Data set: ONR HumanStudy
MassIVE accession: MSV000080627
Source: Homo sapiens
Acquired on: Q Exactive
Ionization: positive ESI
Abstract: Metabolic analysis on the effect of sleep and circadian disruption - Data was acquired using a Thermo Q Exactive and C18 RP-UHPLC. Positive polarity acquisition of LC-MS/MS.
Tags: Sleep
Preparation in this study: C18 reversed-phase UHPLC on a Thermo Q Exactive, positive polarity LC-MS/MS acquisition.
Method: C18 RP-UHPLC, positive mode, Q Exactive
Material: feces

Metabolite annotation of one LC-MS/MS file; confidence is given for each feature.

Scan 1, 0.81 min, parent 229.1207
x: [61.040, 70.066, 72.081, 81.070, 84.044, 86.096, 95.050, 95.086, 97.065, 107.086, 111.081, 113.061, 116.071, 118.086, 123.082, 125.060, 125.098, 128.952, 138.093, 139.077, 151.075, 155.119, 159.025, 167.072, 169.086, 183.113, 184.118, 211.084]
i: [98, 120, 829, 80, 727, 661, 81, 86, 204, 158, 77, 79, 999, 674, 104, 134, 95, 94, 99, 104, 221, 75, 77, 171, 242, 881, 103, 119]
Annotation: C10H17N2O4+; most likely C10H16N2O4 as [M+H]+. No structure assigned. Class: Carboxylic acids and derivatives.
Structure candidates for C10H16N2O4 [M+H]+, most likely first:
- Pyroglutamylvaline, CC(C)C(NC(=O)C1CCC(=O)N1)C(=O)O, p=0.14
- something else, p=0.86
Peak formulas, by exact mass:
- 70.066 C4H8N+
- 72.081 C4H10N+
- 81.070 C6H9+
- 84.044 C4H6NO+
- 86.096 C5H12N+
- 95.050 C6H7O+
- 95.086 C7H11+
- 97.065 C6H9O+
- 107.086 C8H11+
- 111.081 C7H11O+
- 113.061 C6H9O2+
- 116.071 C5H10NO2+
- 118.086 C5H12NO2+
- 125.060 C7H9O2+
- 151.075 C9H11O2+ (CH6N2O2 lost)
- 155.119 C8H15N2O+ (C2H2O3 lost)
- 169.086 C9H13O3+ (CH4N2O lost)
- 183.113 C9H15N2O2+ (CH2O2 lost)

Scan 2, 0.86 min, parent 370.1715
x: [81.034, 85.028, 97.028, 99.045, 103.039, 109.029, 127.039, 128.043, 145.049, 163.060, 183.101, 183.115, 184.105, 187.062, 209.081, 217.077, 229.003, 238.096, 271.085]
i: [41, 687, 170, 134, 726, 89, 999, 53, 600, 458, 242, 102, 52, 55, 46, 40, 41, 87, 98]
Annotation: C14H28NO10+; most likely C14H24O10 as [M+NH4]+. No structure assigned. Class: Saccharolipids.
Structure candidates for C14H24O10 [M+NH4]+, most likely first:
- CCOC1OC(COC(=O)CC(C)(O)CC(=O)O)C(O)C(O)C1O, p=0.23
- CCOC1OC(CO)C(OC(=O)CC(C)(O)CC(=O)O)C(O)C1O, p=0.07
- something else, p=0.70
Peak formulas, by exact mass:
- 81.034 C5H5O+
- 85.028 C4H5O2+
- 97.028 C5H5O2+
- 99.045 C5H7O2+
- 103.039 C4H7O3+
- 109.029 C6H5O2+
- 127.039 C6H7O3+
- 145.049 C6H9O4+
- 163.060 C6H11O5+
- 183.101 C10H15O3+
- 209.081 C11H13O4+

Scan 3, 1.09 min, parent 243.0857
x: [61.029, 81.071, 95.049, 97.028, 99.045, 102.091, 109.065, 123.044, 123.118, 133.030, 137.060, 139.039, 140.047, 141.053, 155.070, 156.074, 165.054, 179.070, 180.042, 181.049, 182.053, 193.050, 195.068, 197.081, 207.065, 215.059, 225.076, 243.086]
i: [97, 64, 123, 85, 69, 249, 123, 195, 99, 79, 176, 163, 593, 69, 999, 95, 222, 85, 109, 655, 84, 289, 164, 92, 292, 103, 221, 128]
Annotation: C11H15O6+; most likely C11H14O6 as [M+H]+. No structure assigned. Class: Organooxygen compounds.
Structure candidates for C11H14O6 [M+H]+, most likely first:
- 2,3-dihydroxy-1-(4-hydroxy-3,5-dimethoxyphenyl)propan-1-one, COc1cc(C(=O)C(O)CO)cc(OC)c1O, p=0.48
- methyl 2-hydroxy-2-(4-hydroxy-3,5-dimethoxyphenyl)acetate, COC(=O)C(O)c1cc(OC)c(O)c(OC)c1, p=0.04
- something else, p=0.48
Peak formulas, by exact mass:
- 61.029 C2H5O2+
- 81.071 C6H9+
- 95.049 C6H7O+
- 97.028 C5H5O2+
- 99.045 C5H7O2+
- 109.065 C7H9O+
- 123.044 C7H7O2+
- 133.030 C8H5O2+
- 137.060 C8H9O2+
- 139.039 C7H7O3+
- 155.070 C8H11O3+ (C3H4O3 lost)
- 165.054 C9H9O3+ (C2H6O3 lost)
- 179.070 C10H11O3+ (CH2O2 + H2O lost)
- 181.049 C9H9O4+ (C2H6O2 lost)
- 193.050 C10H9O4+ (CH6O2 lost)
- 197.081 C10H13O4+ (CH2O2 lost)
- 207.065 C11H11O4+ (2 H2O lost)
- 225.076 C11H13O5+ (H2O lost)
- 243.086 precursor

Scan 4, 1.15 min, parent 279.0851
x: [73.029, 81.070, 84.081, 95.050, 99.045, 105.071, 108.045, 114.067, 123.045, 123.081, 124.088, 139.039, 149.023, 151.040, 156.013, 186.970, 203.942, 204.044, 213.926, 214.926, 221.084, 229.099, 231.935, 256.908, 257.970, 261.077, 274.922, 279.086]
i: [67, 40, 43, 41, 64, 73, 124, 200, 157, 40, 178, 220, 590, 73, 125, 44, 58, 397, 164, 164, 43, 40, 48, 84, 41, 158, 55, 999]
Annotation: Formula C14H14O6 ([M+H]+), rings plus double bonds: 8. No structure assigned.
Peak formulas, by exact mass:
- 73.029 C3H5O2+
- 81.070 C6H9+
- 95.050 C6H7O+
- 99.045 C5H7O2+
- 105.071 C8H9+
- 123.045 C7H7O2+
- 139.039 C7H7O3+
- 149.023 C8H5O3+
- 151.040 C8H7O3+
- 261.077 C14H13O5+ (H2O lost)
- 279.086 precursor

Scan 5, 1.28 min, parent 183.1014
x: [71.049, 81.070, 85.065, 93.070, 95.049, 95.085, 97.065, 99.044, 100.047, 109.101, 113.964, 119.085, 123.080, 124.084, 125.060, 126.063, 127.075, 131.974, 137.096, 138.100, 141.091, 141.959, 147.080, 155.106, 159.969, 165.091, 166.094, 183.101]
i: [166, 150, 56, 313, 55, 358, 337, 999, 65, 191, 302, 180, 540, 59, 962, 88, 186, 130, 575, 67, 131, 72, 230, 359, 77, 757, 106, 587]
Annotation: Composition C10H15O3+; not identified further.
Peak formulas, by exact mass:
- 71.049 C4H7O+
- 81.070 C6H9+
- 85.065 C5H9O+ (C5H6O2 lost)
- 93.070 C7H9+ (C3H6O3 lost)
- 95.049 C6H7O+ (C4H8O2 lost)
- 95.085 C7H11+ (C3H4O3 lost)
- 97.065 C6H9O+ (C4H6O2 lost)
- 99.044 C5H7O2+ (C5H8O lost)
- 109.101 C8H13+ (C2H2O3 lost)
- 119.085 C9H11+ (CH2O2 + H2O lost)
- 125.060 C7H9O2+ (C3H6O lost)
- 127.075 C7H11O2+ (C3H4O lost)
- 137.096 C9H13O+ (CH2O2 lost)
- 141.091 C8H13O2+ (C2H2O lost)
- 147.080 C10H11O+ (2 H2O lost)
- 155.106 C9H15O2+ (CO lost)
- 165.091 C10H13O2+ (H2O lost)
- 183.101 precursor

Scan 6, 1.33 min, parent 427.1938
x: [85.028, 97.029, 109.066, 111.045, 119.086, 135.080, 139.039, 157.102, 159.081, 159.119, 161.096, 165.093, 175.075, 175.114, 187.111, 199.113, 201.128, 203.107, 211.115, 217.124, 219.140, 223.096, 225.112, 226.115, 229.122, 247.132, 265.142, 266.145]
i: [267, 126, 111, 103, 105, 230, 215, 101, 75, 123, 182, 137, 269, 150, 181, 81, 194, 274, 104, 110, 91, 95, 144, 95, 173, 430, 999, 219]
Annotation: C21H31O9+; most likely C21H30O9 as [M+H]+. No structure assigned.
Peak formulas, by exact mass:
- 85.028 C4H5O2+
- 97.029 C5H5O2+
- 109.066 C7H9O+
- 111.045 C6H7O2+
- 119.086 C9H11+
- 139.039 C7H7O3+
- 157.102 C12H13+
- 159.081 C11H11O+
- 161.096 C11H13O+
- 175.075 C11H11O2+
- 187.111 C13H15O+
- 199.113 C14H15O+
- 201.128 C14H17O+
- 203.107 C13H15O2+
- 217.124 C14H17O2+
- 219.140 C14H19O2+
- 223.096 C12H15O4+
- 225.112 C12H17O4+
- 229.122 C15H17O2+
- 247.132 C15H19O3+
- 265.142 C15H21O4+

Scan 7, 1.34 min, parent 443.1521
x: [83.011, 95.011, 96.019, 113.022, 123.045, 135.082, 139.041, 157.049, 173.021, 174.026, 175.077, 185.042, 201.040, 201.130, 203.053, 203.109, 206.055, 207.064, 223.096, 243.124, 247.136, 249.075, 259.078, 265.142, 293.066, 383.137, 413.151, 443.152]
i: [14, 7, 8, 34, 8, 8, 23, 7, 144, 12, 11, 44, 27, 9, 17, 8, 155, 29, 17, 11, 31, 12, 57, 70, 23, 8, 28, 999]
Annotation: C18H28NaO11+; most likely C18H28O11 as [M+Na]+. No structure assigned.
Peak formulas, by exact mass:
- 83.011 C2H4NaO2+
- 123.045 C7H7O2+
- 157.049 C7H9O4+
- 173.021 C8H6NaO3+
- 175.077 C11H11O2+
- 185.042 C6H10NaO5+
- 201.040 C8H9O6+
- 243.124 C12H19O5+
- 249.075 C11H14NaO5+
- 259.078 C9H16NaO7+
- 443.152 precursor

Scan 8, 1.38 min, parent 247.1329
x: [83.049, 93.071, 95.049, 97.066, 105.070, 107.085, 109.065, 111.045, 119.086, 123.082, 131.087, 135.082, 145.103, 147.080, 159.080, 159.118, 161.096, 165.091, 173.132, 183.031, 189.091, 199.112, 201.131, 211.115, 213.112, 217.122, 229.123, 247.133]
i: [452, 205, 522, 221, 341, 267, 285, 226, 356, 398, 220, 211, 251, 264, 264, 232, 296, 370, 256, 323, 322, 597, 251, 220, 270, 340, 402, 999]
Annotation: Composition C15H19O3+; not identified further.
Peak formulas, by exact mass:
- 83.049 C5H7O+
- 93.071 C7H9+
- 95.049 C6H7O+
- 97.066 C6H9O+
- 105.070 C8H9+
- 107.085 C8H11+
- 109.065 C7H9O+
- 111.045 C6H7O2+
- 119.086 C9H11+
- 147.080 C10H11O+
- 159.080 C11H11O+ (C4H8O2 lost)
- 161.096 C11H13O+ (C4H6O2 lost)
- 165.091 C10H13O2+ (C5H6O lost)
- 173.132 C13H17+ (C2H2O3 lost)
- 189.091 C12H13O2+ (C3H6O lost)
- 199.112 C14H15O+ (CH4O2 lost)
- 217.122 C14H17O2+ (CH2O lost)
- 229.123 C15H17O2+ (H2O lost)
- 247.133 precursor

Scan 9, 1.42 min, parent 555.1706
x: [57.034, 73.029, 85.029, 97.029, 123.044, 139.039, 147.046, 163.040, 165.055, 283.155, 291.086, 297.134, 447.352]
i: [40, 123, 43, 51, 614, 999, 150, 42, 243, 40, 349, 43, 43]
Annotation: C25H31O14+; most likely C25H30O14 as [M+H]+. No structure assigned. Class: Flavonoids.
Peak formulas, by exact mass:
- 57.034 C3H5O+
- 73.029 C3H5O2+
- 85.029 C4H5O2+
- 97.029 C5H5O2+
- 123.044 C7H7O2+
- 139.039 C7H7O3+
- 163.040 C9H7O3+
- 165.055 C9H9O3+
- 283.155 C15H23O5+
- 291.086 C15H15O6+
- 297.134 C15H21O6+

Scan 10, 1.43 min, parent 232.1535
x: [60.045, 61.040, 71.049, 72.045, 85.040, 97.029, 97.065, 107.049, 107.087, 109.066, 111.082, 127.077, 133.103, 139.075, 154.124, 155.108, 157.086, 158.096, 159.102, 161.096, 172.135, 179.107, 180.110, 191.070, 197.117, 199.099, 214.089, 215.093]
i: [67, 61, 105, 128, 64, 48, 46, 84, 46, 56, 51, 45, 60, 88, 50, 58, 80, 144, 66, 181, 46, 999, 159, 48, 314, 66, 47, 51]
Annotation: C11H22NO4+; most likely C11H18O4 as [M+NH4]+. No structure assigned.
Peak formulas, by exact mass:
- 71.049 C4H7O+
- 97.029 C5H5O2+
- 97.065 C6H9O+
- 107.049 C7H7O+
- 107.087 C8H11+
- 109.066 C7H9O+
- 111.082 C7H11O+
- 127.077 C7H11O2+
- 139.075 C8H11O2+ (C3H11NO2 lost)
- 157.086 C8H13O3+ (C3H9NO lost)
- 161.096 C11H13O+ (H9NO3 lost)
- 172.135 C9H18NO2+ (C2H4O2 lost)
- 179.107 C11H15O2+ (2 H2O + NH3 lost)
- 197.117 C11H17O3+ (H2O + NH3 lost)

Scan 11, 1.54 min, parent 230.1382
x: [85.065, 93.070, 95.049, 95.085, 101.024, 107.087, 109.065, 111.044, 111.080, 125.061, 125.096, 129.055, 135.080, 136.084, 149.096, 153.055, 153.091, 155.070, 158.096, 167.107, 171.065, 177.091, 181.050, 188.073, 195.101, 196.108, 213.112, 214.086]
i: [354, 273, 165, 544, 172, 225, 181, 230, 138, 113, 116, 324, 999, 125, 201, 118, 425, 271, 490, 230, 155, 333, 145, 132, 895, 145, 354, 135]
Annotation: Composition C11H20NO4+; not identified further.
Peak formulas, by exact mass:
- 85.065 C5H9O+
- 93.070 C7H9+
- 95.049 C6H7O+
- 95.085 C7H11+
- 101.024 C4H5O3+
- 107.087 C8H11+
- 109.065 C7H9O+
- 111.044 C6H7O2+
- 111.080 C7H11O+
- 129.055 C6H9O3+
- 153.055 C8H9O3+ (C3H11NO lost)
- 153.091 C9H13O2+ (C2H7NO2 lost)
- 155.070 C8H11O3+ (C3H9NO lost)
- 158.096 C11H12N+ (H8O4 lost)
- 167.107 C10H15O2+ (CH5NO2 lost)
- 171.065 C8H11O4+ (C3H9N lost)
- 177.091 C11H13O2+ (2 H2O + NH3 lost)
- 195.101 C11H15O3+ (H2O + NH3 lost)
- 213.112 C11H17O4+ (NH3 lost)

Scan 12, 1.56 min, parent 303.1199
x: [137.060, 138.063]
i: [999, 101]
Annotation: C17H19O5+; most likely C17H18O5 as [M+H]+. No structure assigned.
Peak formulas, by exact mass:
- 137.060 C8H9O2+

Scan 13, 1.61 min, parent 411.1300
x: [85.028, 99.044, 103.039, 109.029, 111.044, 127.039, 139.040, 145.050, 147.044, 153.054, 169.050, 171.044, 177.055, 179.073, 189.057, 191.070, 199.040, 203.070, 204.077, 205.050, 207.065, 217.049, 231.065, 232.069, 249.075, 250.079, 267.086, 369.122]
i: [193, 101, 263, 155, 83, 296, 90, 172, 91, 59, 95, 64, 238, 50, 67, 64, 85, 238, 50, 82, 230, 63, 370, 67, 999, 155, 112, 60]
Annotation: Composition C19H23O10+; not identified further.
Peak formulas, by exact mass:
- 85.028 C4H5O2+
- 99.044 C5H7O2+
- 103.039 C4H7O3+
- 109.029 C6H5O2+
- 111.044 C6H7O2+
- 127.039 C6H7O3+
- 139.040 C7H7O3+
- 145.050 C6H9O4+
- 147.044 C9H7O2+
- 153.054 C8H9O3+
- 169.050 C8H9O4+
- 171.044 C11H7O2+
- 177.055 C10H9O3+
- 191.070 C11H11O3+
- 199.040 C12H7O3+
- 203.070 C12H11O3+
- 205.050 C11H9O4+
- 207.065 C11H11O4+
- 217.049 C12H9O4+
- 231.065 C13H11O4+
- 249.075 C13H13O5+
- 267.086 C13H15O6+

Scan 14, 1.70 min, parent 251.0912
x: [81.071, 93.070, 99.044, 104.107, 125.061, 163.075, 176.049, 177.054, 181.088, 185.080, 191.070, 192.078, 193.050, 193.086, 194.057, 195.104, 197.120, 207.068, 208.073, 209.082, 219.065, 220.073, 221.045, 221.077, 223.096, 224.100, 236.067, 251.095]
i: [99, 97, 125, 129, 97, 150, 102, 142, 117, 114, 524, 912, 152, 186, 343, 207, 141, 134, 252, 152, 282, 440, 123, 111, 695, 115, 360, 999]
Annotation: Composition C13H15O5+; not identified further.
Peak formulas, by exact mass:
- 81.071 C6H9+
- 93.070 C7H9+
- 99.044 C5H7O2+
- 125.061 C7H9O2+
- 163.075 C10H11O2+ (C3H4O3 lost)
- 177.054 C10H9O3+ (C3H6O2 lost)
- 185.080 C9H13O4+ (C4H2O lost)
- 191.070 C11H11O3+ (C2H4O2 lost)
- 193.050 C10H9O4+ (C3H6O lost)
- 193.086 C11H13O3+ (C2H2O2 lost)
- 209.082 C11H13O4+ (C2H2O lost)
- 219.065 C12H11O4+ (CH4O lost)
- 221.045 C11H9O5+ (C2H6 lost)
- 223.096 C12H15O4+ (CO lost)

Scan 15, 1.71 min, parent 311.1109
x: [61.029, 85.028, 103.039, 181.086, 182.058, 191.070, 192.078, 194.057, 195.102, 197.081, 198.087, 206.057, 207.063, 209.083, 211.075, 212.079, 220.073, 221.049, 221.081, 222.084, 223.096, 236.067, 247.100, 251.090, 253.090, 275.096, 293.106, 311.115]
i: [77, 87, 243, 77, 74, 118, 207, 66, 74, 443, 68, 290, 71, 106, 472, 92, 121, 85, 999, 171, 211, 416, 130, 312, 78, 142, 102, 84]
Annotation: Composition C15H19O7+; not identified further.
Peak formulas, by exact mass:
- 61.029 C2H5O2+
- 85.028 C4H5O2+
- 103.039 C4H7O3+
- 181.086 C10H13O3+
- 191.070 C11H11O3+
- 195.102 C11H15O3+
- 197.081 C10H13O4+
- 211.075 C14H11O2+
- 221.081 C12H13O4+ (C3H6O3 lost)
- 223.096 C12H15O4+ (C3H4O3 lost)
- 251.090 C13H15O5+ (C2H4O2 lost)
- 311.115 precursor

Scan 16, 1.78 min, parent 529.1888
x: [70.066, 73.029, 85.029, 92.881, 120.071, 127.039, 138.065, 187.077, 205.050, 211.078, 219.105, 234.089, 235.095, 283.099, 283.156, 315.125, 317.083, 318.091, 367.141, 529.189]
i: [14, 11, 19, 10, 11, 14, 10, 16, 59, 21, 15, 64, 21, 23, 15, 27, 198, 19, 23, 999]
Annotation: C22H34NaO13+; most likely C22H34O13 as [M+Na]+. No structure assigned.
Peak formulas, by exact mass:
- 73.029 C3H5O2+
- 85.029 C4H5O2+
- 127.039 C6H7O3+
- 205.050 C11H9O4+
- 283.156 C15H23O5+
- 315.125 C11H23O10+
- 317.083 C11H18NaO9+
- 367.141 C18H23O8+
- 529.189 precursor

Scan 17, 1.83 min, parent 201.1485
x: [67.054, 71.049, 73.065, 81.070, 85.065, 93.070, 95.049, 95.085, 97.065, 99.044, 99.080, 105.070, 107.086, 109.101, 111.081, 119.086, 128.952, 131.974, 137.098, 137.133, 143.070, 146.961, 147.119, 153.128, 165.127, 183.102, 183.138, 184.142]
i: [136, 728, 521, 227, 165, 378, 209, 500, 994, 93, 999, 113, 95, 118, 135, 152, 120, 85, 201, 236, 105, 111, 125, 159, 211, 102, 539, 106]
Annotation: Composition C11H21O3+; not identified further.
Peak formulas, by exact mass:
- 67.054 C5H7+
- 71.049 C4H7O+
- 73.065 C4H9O+
- 81.070 C6H9+
- 85.065 C5H9O+
- 93.070 C7H9+
- 95.049 C6H7O+
- 95.085 C7H11+
- 97.065 C6H9O+
- 99.044 C5H7O2+
- 99.080 C6H11O+
- 105.070 C8H9+ (C3H12O3 lost)
- 107.086 C8H11+ (C3H10O3 lost)
- 109.101 C8H13+ (C3H8O3 lost)
- 111.081 C7H11O+ (C4H10O2 lost)
- 119.086 C9H11+ (C2H10O3 lost)
- 137.133 C10H17+ (CH2O2 + H2O lost)
- 143.070 C7H11O3+ (C4H10 lost)
- 153.128 C10H17O+ (CH4O2 lost)
- 165.127 C11H17O+ (2 H2O lost)
- 183.138 C11H19O2+ (H2O lost)

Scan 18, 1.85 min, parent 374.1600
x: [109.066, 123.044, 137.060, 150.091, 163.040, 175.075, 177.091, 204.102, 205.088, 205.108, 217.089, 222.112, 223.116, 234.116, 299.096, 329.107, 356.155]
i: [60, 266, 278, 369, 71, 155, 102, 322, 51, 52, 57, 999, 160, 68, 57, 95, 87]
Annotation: C20H24NO6+; most likely C20H23NO6 as [M+H]+. No structure assigned. Class: Flavonoids.
Structure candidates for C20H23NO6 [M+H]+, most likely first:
- Oc1ccc(C2Oc3cc(O)c(C4CCCCN4)c(O)c3CC2O)cc1O (in silico), p=0.08
- Oc1ccc(C2Oc3c(c(O)cc(O)c3C3CCCCN3)CC2O)cc1O (in silico), p=0.04
- something else, p=0.88
Peak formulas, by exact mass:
- 109.066 C7H9O+
- 123.044 C7H7O2+
- 137.060 C8H9O2+
- 150.091 C9H12NO+
- 175.075 C11H11O2+
- 177.091 C11H13O2+
- 204.102 C12H14NO2+
- 222.112 C12H16NO3+

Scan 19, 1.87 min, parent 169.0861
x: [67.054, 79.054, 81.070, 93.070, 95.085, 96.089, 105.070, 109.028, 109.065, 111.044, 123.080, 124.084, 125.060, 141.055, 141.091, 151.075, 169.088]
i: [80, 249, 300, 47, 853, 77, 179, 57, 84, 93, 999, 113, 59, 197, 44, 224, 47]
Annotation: Composition C9H13O3+; not identified further.
Peak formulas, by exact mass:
- 67.054 C5H7+
- 79.054 C6H7+ (C3H6O3 lost)
- 81.070 C6H9+ (C3H4O3 lost)
- 93.070 C7H9+ (C2H4O3 lost)
- 95.085 C7H11+ (C2H2O3 lost)
- 105.070 C8H9+ (CH2O2 + H2O lost)
- 109.028 C6H5O2+ (C3H8O lost)
- 109.065 C7H9O+ (C2H4O2 lost)
- 111.044 C6H7O2+ (C3H6O lost)
- 125.060 C7H9O2+ (C2H4O lost)
- 141.055 C7H9O3+ (C2H4 lost)
- 141.091 C8H13O2+ (CO lost)
- 151.075 C9H11O2+ (H2O lost)

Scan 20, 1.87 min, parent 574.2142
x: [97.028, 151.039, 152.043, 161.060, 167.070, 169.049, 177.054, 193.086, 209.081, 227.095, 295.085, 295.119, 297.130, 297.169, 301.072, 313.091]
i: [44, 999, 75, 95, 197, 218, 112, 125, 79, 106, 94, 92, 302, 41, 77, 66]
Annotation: C25H36NO14+; most likely C25H32O14 as [M+NH4]+. No structure assigned. Class: Tannins.
Peak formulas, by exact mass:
- 97.028 C5H5O2+
- 151.039 C8H7O3+
- 161.060 C10H9O2+
- 167.070 C9H11O3+
- 169.049 C8H9O4+
- 177.054 C10H9O3+
- 193.086 C11H13O3+
- 209.081 C11H13O4+
- 295.119 C15H19O6+
- 297.130 C22H17O+
- 297.169 C16H25O5+
- 301.072 C16H13O6+
- 313.091 C14H17O8+

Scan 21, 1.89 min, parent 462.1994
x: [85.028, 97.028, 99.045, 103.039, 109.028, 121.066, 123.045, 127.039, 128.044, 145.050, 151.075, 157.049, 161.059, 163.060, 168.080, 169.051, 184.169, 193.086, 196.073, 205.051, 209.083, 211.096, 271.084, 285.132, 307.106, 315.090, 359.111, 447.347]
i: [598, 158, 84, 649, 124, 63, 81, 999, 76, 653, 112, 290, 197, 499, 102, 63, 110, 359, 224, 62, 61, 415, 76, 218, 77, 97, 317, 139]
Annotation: C20H32NO11+; most likely C20H28O11 as [M+NH4]+. No structure assigned. Class: Saccharolipids.
Structure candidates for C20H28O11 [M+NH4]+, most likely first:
- CC(O)(CC(=O)O)CC(=O)OCC1OC(OCCc2ccc(O)cc2)C(O)C(O)C1O (in silico), p=0.19
- something else, p=0.81
Peak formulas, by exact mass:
- 85.028 C4H5O2+
- 97.028 C5H5O2+
- 99.045 C5H7O2+
- 103.039 C4H7O3+
- 109.028 C6H5O2+
- 121.066 C8H9O+
- 123.045 C7H7O2+
- 127.039 C6H7O3+
- 145.050 C6H9O4+
- 151.075 C9H11O2+
- 157.049 C7H9O4+
- 161.059 C10H9O2+
- 163.060 C6H11O5+
- 168.080 C12H10N+
- 184.169 C11H22NO+
- 193.086 C11H13O3+
- 205.051 C11H9O4+
- 211.096 C11H15O4+
- 285.132 C14H21O6+
- 315.090 C10H19O11+
- 359.111 C19H19O7+

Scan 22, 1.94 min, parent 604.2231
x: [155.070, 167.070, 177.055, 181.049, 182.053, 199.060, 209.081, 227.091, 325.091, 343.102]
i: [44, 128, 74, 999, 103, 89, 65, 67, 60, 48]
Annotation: C26H38NO15+; most likely C26H34O15 as [M+NH4]+. No structure assigned. Class: Tannins.
Structure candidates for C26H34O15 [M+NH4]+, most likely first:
- COc1cc(C(=O)OCC2OC(OC(CO)C(O)c3cc(OC)c(O)c(OC)c3)C(O)C(O)C2O)cc(OC)c1O, p=0.45
- COc1cc(C(=O)OCC2OC(Oc3c(OC)cc(C(O)C(O)CO)cc3OC)C(O)C(O)C2O)cc(OC)c1O (in silico), p=0.10
- something else, p=0.45
Peak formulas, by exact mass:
- 155.070 C8H11O3+
- 167.070 C9H11O3+
- 177.055 C10H9O3+
- 181.049 C9H9O4+
- 199.060 C9H11O5+
- 209.081 C11H13O4+
- 227.091 C11H15O5+
- 325.091 C15H17O8+
- 343.102 C15H19O9+
